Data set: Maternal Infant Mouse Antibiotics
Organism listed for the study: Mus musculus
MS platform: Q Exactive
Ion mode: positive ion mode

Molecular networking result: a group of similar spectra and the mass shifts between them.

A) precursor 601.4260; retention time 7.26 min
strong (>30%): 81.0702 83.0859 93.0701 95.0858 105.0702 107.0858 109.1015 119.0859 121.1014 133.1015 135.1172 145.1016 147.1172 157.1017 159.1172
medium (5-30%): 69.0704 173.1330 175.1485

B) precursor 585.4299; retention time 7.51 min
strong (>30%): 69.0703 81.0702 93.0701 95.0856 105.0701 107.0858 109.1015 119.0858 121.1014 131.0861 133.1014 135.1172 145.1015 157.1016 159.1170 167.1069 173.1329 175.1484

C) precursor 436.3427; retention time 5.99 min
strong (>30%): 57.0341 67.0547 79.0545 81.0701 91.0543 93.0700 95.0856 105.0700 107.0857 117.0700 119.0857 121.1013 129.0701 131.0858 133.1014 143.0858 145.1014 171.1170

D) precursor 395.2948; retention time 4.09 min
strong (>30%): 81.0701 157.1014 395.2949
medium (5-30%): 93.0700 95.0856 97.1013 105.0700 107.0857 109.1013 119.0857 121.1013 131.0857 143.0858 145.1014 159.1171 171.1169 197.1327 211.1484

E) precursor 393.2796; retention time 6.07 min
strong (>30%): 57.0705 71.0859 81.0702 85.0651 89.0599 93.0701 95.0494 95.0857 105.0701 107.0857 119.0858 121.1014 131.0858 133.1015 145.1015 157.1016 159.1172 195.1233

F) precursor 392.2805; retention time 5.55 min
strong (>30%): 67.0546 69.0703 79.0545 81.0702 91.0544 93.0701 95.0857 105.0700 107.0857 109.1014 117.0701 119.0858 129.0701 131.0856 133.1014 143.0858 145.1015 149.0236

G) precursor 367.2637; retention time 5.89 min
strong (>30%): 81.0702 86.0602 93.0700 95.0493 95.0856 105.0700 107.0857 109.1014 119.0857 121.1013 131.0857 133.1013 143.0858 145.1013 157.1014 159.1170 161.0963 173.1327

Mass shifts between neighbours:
A vs B: delta m/z 15.9960, +O
B vs G: delta m/z 218.1662, +C15H22O
B vs E: delta m/z 192.1504, +C13H20O
A vs D: delta m/z 206.1312, +C13H18O2
C vs G: delta m/z 69.0789, +CH11NO2
C vs F: delta m/z 44.0621, +C3H8

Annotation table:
B: Tentative: Antheraxanthin (C40H56O3, [M+H]+), C1(C)=C(C=CC(C)=CC=CC(C)=CC=CC=C(C)C=CC=C(C)C=CC23OC2(C)CC(O)CC3(C)C)C(C)(C)CC(O)C1, or a close isomer. Class: Lipids and lipid-like molecules / Prenol lipids.
A: Ion formula C40H57O4+; adduct and structure open. Class: Prenol lipids.
G: Ion formula C25H35O2+; adduct and structure open. Class: Prenol lipids.
E: The ion is best explained as C27H37O2+.
D: Ion formula C27H39O2+; adduct and structure open. Class: Steroids and steroid derivatives.
C: Ion formula C26H46NO4+; adduct and structure open.
F: C23H38NO4+; most likely C23H34O4 as [M+NH4]+. No structure assigned.
